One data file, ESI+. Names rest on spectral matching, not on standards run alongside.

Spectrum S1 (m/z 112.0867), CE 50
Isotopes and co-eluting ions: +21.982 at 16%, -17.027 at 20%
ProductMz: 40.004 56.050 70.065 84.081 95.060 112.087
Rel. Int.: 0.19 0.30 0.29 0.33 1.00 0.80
label: - [C3H6N+ (loss of C2H4N2)] [C4H8N+ (loss of CH2N2)] - [C5H7N2+ (loss of NH3)] [C5H10N3+ (precursor)]
Assignment: C5H10N3+; most likely C5H9N3 as [M+H]+. No structure assigned. Estimated probability 0.84. Elutes at 17.7 min.
Ranked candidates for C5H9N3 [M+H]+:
- Betazole, NCCc1ccn[nH]1, p=11%
- something else, p=89%

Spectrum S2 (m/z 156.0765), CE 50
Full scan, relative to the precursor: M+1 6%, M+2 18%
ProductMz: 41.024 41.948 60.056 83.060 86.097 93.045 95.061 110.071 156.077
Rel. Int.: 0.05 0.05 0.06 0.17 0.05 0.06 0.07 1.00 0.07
label: - - - [C4H7N2+ (loss of C2H3NO2)] - [C5H5N2+ (loss of CH5NO2)] [C5H7N2+ (loss of CH3NO2)] [C5H8N3+ (loss of CH2O2)] [C6H10N3O2+ (precursor)]
Assignment: Composition C6H10N3O2+; not identified further. Class: Carboxylic acids and derivatives. Estimated probability 1.00. Elutes at 17.7 min.

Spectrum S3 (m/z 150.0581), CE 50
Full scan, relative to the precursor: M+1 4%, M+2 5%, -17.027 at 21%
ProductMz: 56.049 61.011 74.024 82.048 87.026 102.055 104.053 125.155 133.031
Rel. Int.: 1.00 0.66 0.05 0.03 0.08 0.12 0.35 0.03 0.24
label: [C3H6N+ (loss of C2H6O2S)] [C2H5S+ (loss of C3H7NO2)] [C2H4NO2+ (loss of C3H8S)] - [C4H7S+ (loss of CH5NO2)] [C4H8NO2+ (loss of CH4S)] [C4H10NS+ (loss of CH2O2)] - [C5H9O2S+ (loss of NH3)]
Assignment: Putatively Methionine (C5H11NO2S, [M+H]+): CSCCC(N)C(=O)O. Class: Organic acids and derivatives > Carboxylic acids and derivatives. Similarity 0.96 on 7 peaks. Elutes at 17.7 min.

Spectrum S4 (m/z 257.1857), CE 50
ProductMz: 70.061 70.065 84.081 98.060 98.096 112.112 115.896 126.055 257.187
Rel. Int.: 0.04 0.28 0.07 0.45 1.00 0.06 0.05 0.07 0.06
label: - [C4H8N+] [C5H10N+] [C5H8NO+] [C6H12N+] [C7H14N+] - [C6H8NO2+] [C13H25N2O3+ (precursor)]
Assignment: Composition C13H25N2O3+; not identified further. Estimated probability 0.92. Elutes at 17.7 min.

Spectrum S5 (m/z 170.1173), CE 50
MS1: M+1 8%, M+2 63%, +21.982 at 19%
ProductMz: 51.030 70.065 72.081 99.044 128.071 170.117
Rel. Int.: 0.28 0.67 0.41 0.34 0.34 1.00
label: - [C4H8N+] [C4H10N+ (loss of C5H6O2)] [C5H7O2+ (loss of C4H9N)] [C6H10NO2+ (loss of C3H6)] [C9H16NO2+ (precursor)]
Assignment: Composition C9H16NO2+; not identified further. Estimated probability 1.00. Elutes at 17.7 min.

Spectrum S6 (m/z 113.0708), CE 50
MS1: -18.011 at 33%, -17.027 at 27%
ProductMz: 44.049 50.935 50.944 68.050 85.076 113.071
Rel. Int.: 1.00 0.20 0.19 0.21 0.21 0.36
label: [C2H6N+ (loss of C3H3NO)] - - [C4H6N+ (loss of CH3NO)] [C4H9N2+ (loss of CO)] [C5H9N2O+ (precursor)]
Assignment: Composition C5H9N2O+; not identified further. Estimated probability 0.99. Elutes at 17.7 min.

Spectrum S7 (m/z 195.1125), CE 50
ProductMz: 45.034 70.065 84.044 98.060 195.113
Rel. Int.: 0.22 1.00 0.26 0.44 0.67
label: [C2H5O+] [C4H8N+] [C4H6NO+] [C5H8NO+ (loss of C5H7NO)] [C10H15N2O2+ (precursor)]
Assignment: C10H15N2O2+; most likely C10H14N2O2 as [M+H]+. No structure assigned. Estimated probability 0.92. Elutes at 17.7 min.
Ranked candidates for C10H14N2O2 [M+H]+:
- O=C1C2CCCN2C(=O)C2CCCN12, p=40%
- something else, p=60%

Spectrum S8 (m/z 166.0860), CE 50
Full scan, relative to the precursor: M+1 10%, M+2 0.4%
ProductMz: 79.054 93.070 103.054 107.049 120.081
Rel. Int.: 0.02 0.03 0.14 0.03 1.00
label: [C6H7+ (loss of C3H5NO2)] [C7H9+ (loss of C2H3NO2)] [C8H7+ (loss of CH5NO2)] [C7H7O+ (loss of C2H5NO)] [C8H10N+ (loss of CH2O2)]
Assignment: [M+H]+ of Phenylalanine (C9H11NO2); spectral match. NC(Cc1ccccc1)C(=O)O. Belongs to Organic acids and derivatives > Carboxylic acids and derivatives. Elutes at 17.7 min.

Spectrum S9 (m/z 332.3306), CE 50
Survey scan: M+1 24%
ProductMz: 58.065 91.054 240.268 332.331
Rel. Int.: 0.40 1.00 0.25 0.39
label: [C3H8N+] [C7H7+] [C16H34N+ (loss of C7H8)] [C23H42N+ (precursor)]
Assignment: Composition C23H42N+; not identified further. Class: Benzene and substituted derivatives. Estimated probability 1.00. Elutes at 17.7 min.

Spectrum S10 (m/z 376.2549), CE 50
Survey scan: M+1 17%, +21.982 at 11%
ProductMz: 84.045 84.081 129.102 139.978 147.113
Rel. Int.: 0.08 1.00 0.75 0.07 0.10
label: [C4H6NO+] [C5H10N+] [C6H13N2O+] - [C6H15N2O2+]
Assignment: C16H34N5O5+; most likely C16H33N5O5 as [M+H]+. No structure assigned. Class: Polypeptides. Estimated probability 0.99. Elutes at 17.7 min.
Ranked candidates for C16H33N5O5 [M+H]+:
- lysylthreonyllysine, CC(O)C(NC(=O)C(N)CCCCN)C(=O)NC(CCCCN)C(=O)O, p=21%
- threonyllysyllysine, CC(O)C(N)C(=O)NC(CCCCN)C(=O)NC(CCCCN)C(=O)O, p=6%
- something else, p=73%

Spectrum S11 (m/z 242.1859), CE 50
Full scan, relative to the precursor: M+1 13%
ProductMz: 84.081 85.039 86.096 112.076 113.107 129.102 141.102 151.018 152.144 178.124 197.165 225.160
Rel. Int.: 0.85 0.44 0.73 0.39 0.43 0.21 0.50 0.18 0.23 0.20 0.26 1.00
label: [C5H10N+] [C3H5N2O+] [C5H12N+] [C6H10NO+] [C6H13N2+] [C6H13N2O+] [C7H13N2O+] - [C10H18N+ (loss of C2H6N2O2)] - [C11H21N2O+ (loss of CH3NO)] [C12H21N2O2+ (loss of NH3)]
Assignment: C12H24N3O2+; most likely C12H23N3O2 as [M+H]+. No structure assigned. Estimated probability 0.74. Elutes at 17.7 min.
Ranked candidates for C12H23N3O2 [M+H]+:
- 3-(4-aminobutyl)-6-(2-methylpropyl)piperazine-2,5-dione, CC(C)CC1NC(=O)C(CCCCN)NC1=O, p=34%
- 3-(4-aminobutyl)-6-[(2S)-butan-2-yl]piperazine-2,5-dione, CCC(C)C1NC(=O)C(CCCCN)NC1=O (in silico), p=12%
- something else, p=54%

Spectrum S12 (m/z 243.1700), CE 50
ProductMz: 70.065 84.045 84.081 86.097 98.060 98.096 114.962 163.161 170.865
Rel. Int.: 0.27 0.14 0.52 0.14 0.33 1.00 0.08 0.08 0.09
label: [C4H8N+] [C4H6NO+] [C5H10N+] [C5H12N+] [C5H8NO+] [C6H12N+] - - -
Assignment: Composition C12H23N2O3+; not identified further. Estimated probability 0.96. Elutes at 17.7 min.

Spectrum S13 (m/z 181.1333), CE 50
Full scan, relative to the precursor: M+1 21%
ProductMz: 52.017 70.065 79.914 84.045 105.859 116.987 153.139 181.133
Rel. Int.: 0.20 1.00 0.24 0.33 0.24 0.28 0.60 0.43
label: [C3H2N+] [C4H8N+] - [C4H6NO+ (loss of C6H11N)] - - [C9H17N2+ (loss of CO)] [C10H17N2O+ (precursor)]
Assignment: Composition C10H17N2O+; not identified further. Estimated probability 1.00. Elutes at 17.7 min.

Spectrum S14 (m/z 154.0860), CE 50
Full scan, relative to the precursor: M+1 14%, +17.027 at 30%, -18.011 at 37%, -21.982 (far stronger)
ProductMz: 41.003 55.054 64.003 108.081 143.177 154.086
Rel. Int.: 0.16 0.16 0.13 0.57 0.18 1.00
label: [C2HO+] [C4H7+ (loss of C4H5NO2)] - [C7H10N+ (loss of CH2O2)] - [C8H12NO2+ (precursor)]
Assignment: Composition C8H12NO2+; not identified further. Estimated probability 0.99. Elutes at 17.7 min.

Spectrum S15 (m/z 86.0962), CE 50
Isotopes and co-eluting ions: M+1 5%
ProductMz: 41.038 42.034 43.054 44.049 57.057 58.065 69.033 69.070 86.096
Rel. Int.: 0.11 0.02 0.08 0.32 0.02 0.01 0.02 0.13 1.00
label: [C3H5+ (loss of C2H7N)] [C2H4N+ (loss of C3H8)] [C3H7+ (loss of C2H5N)] [C2H6N+ (loss of C3H6)] - - - [C5H9+ (loss of NH3)] [C5H12N+ (precursor)]
Assignment: Composition C5H12N+; not identified further. May be an in-source fragment. Estimated probability 1.00. Elutes at 17.7 min.

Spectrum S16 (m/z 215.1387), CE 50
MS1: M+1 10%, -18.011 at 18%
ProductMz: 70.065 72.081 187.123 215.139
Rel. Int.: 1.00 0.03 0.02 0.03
label: [C4H8N+] [C4H10N+] - [C10H19N2O3+ (precursor)]
Assignment: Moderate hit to H-Pro-Val-OH, CC(C)C(NC(=O)C1CCCN1)C(=O)O; C10H18N2O3 as [M+H]+. The formula is firmer than the structure. Class: Organic acids and derivatives / Carboxylic acids and derivatives. Elutes at 17.7 min.

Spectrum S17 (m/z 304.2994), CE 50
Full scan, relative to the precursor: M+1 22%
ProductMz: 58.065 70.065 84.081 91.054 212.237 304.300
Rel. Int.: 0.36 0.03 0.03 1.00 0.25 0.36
label: [C3H8N+] - - [C7H7+] [C14H30N+ (loss of C7H8)] [C21H38N+ (precursor)]
Assignment: Composition C21H38N+; not identified further. Class: Benzene and substituted derivatives. Estimated probability 1.00. Elutes at 17.7 min.

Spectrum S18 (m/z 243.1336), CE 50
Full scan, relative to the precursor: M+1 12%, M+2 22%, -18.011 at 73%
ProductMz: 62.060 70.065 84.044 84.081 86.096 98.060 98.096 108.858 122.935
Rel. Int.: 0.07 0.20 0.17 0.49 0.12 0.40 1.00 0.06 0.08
label: [C2H8NO+] [C4H8N+] [C4H6NO+] [C5H10N+] [C5H12N+] [C5H8NO+] [C6H12N+] - -
Assignment: Composition C11H19N2O4+; not identified further. Estimated probability 0.99. Elutes at 17.8 min.

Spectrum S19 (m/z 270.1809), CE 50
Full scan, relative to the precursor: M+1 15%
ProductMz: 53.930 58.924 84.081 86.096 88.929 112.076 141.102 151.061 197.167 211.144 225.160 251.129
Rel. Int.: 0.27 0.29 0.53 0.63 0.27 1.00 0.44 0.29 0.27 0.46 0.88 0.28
label: - - [C5H10N+] [C5H12N+] - [C6H10NO+] [C7H13N2O+] - - [C11H19N2O2+ (loss of C2H5NO)] [C12H21N2O2+ (loss of CH3NO)] -
Assignment: Composition C13H24N3O3+; not identified further. Class: Carboxylic acids and derivatives. Estimated probability 0.94. Elutes at 17.8 min.

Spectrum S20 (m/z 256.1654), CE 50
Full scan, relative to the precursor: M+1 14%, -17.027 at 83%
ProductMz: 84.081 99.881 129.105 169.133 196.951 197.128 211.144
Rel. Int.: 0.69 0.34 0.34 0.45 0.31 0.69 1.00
label: [C5H10N+] - - [C9H17N2O+ (loss of C3H5NO2)] - [C10H17N2O2+ (loss of C2H5NO)] [C11H19N2O2+ (loss of CH3NO)]
Assignment: Tentative composition C12H22N3O3+. Class: Carboxylic acids and derivatives. Estimated probability 0.57. Elutes at 17.8 min.

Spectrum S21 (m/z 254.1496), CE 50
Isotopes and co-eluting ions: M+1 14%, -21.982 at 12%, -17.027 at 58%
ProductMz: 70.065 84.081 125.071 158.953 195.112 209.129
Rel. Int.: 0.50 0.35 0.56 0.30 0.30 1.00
label: [C4H8N+] [C5H10N+] [C6H9N2O+] - [C10H15N2O2+ (loss of C2H5NO)] [C11H17N2O2+ (loss of CH3NO)]
Assignment: Composition C12H20N3O3+; not identified further. Class: Carboxylic acids and derivatives. Estimated probability 0.92. Elutes at 17.8 min.

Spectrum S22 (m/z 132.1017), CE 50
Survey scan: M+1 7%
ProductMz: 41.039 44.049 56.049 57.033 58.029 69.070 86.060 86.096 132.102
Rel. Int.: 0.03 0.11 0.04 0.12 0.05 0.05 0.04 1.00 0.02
label: - [C2H6N+ (loss of C4H8O2)] - [C3H5O+ (loss of C3H9NO)] [C2H4NO+ (loss of C4H10O)] [C5H9+ (loss of CH5NO2)] - [C5H12N+ (loss of CH2O2)] [C6H14NO2+ (precursor)]
Assignment: Composition C6H14NO2+; not identified further. Class: Carboxylic acids and derivatives. May be an in-source fragment. Estimated probability 1.00. Elutes at 17.8 min.

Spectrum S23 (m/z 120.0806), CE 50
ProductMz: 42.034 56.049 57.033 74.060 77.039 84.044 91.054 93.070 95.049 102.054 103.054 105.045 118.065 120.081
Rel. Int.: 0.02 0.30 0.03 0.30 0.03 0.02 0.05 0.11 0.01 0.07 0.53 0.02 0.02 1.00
label: - [C3H6N+ (loss of C5H4)] - - [C6H5+ (loss of C2H5N)] - [C7H7+ (loss of CH3N)] [C7H9+ (loss of HCN)] - - [C8H7+ (loss of NH3)] - - [C8H10N+ (precursor)]
Assignment: Composition C8H10N+; not identified further. May be an in-source fragment. Estimated probability 1.00. Elutes at 17.8 min.

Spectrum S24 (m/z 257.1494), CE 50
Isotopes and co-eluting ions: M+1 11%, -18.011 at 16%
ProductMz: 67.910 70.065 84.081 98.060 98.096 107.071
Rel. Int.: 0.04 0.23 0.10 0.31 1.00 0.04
label: - [C4H8N+] [C5H10N+] [C5H8NO+] [C6H12N+] [C4H11O3+]
Assignment: C12H21N2O4+; most likely C12H20N2O4 as [M+H]+. No structure assigned. Class: Carboxylic acids and derivatives. Estimated probability 0.75. Elutes at 17.8 min.
Ranked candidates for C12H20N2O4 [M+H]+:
- CCC(C)C(NC(=O)CN1CCCC1=O)C(=O)O, p=10%
- CC(C)CC(NC(=O)C1CCCN1C=O)C(=O)O (in silico), p=6%
- CCC(C)C(NC(=O)C1CCCN1C=O)C(=O)O (in silico), p=5%
- CC(C)CC(NC(=O)CN1CCCC1=O)C(=O)O, p=3%
- something else, p=76%

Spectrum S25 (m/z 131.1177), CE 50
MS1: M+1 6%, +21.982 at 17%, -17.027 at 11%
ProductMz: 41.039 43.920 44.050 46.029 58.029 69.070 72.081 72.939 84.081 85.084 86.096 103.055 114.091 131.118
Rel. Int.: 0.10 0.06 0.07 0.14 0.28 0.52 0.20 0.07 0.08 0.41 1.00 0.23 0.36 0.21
label: [C3H5+ (loss of C3H10N2O)] - [C2H6N+ (loss of C4H9NO)] [CH4NO+ (loss of C5H11N)] [C2H4NO+ (loss of C4H11N)] [C5H9+ (loss of CH6N2O)] [C4H10N+ (loss of C2H5NO)] - [C5H10N+ (loss of CH5NO)] - [C5H12N+ (loss of CH3NO)] - [C6H12NO+ (loss of NH3)] [C6H15N2O+ (precursor)]
Assignment: C6H15N2O+; most likely C6H14N2O as [M+H]+. No structure assigned. Class: Carboxylic acids and derivatives. Estimated probability 0.97. Elutes at 17.8 min.
Ranked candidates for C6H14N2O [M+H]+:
- N-(5-aminopentyl)formamide, NCCCCCNC=O, p=45%
- something else, p=55%

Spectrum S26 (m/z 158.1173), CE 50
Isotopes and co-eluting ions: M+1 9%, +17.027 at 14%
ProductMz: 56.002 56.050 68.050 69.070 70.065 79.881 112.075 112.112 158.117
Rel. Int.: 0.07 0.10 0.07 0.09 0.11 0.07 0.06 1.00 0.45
label: - [C3H6N+] [C4H6N+ (loss of C4H10O2)] [C5H9+ (loss of C3H7NO2)] [C4H8N+ (loss of C4H8O2)] - [C6H10NO+ (loss of C2H6O)] [C7H14N+ (loss of CH2O2)] [C8H16NO2+ (precursor)]
Assignment: C8H16NO2+; most likely C8H15NO2 as [M+H]+. No structure assigned. Class: Carboxylic acids and derivatives. Estimated probability 0.82. Elutes at 17.8 min.
Ranked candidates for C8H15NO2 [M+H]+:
- 2-(ethenylamino)-4-methylpentanoic acid, C=CNC(CC(C)C)C(=O)O, p=18%
- 2-methyl-4-(2-methylpropyl)-1,3-oxazolidin-5-one, CC(C)CC1NC(C)OC1=O, p=9%
- 2-(pentylideneamino)propanoic acid, CCCCC=NC(C)C(=O)O, p=6%
- C=CNC(C(=O)O)C(C)CC (in silico), p=5%
- something else, p=62%

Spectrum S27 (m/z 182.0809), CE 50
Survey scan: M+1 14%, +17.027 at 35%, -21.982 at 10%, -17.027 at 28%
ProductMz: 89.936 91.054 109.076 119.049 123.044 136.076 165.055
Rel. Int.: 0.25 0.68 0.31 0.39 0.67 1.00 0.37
label: - [C7H7+ (loss of C2H5NO3)] - [C8H7O+ (loss of CH5NO2)] [C7H7O2+ (loss of C2H5NO)] [C8H10NO+ (loss of CH2O2)] [C9H9O3+ (loss of NH3)]
Assignment: C9H11NO3, seen as [M+H]+. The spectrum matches Tyrosine, NC(Cc1ccc(O)cc1)C(=O)O (MSI level 2). Class: Organic acids and derivatives / Carboxylic acids and derivatives. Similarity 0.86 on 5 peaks. Elutes at 17.8 min.

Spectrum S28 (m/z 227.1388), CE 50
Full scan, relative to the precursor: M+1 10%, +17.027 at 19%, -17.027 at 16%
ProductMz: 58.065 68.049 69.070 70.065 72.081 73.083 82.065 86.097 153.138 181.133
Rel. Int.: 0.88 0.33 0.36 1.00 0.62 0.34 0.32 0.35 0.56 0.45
label: [C3H8N+] [C4H6N+] [C5H9+] [C4H8N+] [C4H10N+] - [C5H8N+] [C5H12N+] [C9H17N2+ (loss of C2H2O3)] [C10H17N2O+ (loss of CH2O2)]
Assignment: C11H19N2O3+; most likely C11H18N2O3 as [M+H]+. No structure assigned. Class: Carboxylic acids and derivatives. Estimated probability 0.97. Elutes at 17.8 min.
Ranked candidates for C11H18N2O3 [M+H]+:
- cyclo(L-Leu-L-4-Hyp), CC(C)CC1NC(=O)C2CC(O)CN2C1=O, p=12%
- CC(C)CC1NC(=O)C2C(O)CCN2C1=O, p=10%
- CCC(C)C1NC(=O)C2C(O)CCN2C1=O, p=7%
- CCC(C)C1NC(=O)C2CCC(O)N2C1=O, p=4%
- Staphyloamide A, CCC(C)C1NC(=O)C2(O)CCCN2C1=O, p=4%
- something else, p=63%

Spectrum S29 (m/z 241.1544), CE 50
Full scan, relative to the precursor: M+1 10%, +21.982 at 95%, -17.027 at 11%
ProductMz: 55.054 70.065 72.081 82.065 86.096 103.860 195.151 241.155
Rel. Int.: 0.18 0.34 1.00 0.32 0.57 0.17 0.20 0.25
label: [C4H7+] [C4H8N+] [C4H10N+] [C5H8N+] [C5H12N+] - - [C12H21N2O3+ (precursor)]
Assignment: Composition C12H21N2O3+; not identified further. Class: Carboxylic acids and derivatives. Estimated probability 1.00. Elutes at 17.8 min.

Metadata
Acquired on: Thermo Orbitrap Exploris 240
Sample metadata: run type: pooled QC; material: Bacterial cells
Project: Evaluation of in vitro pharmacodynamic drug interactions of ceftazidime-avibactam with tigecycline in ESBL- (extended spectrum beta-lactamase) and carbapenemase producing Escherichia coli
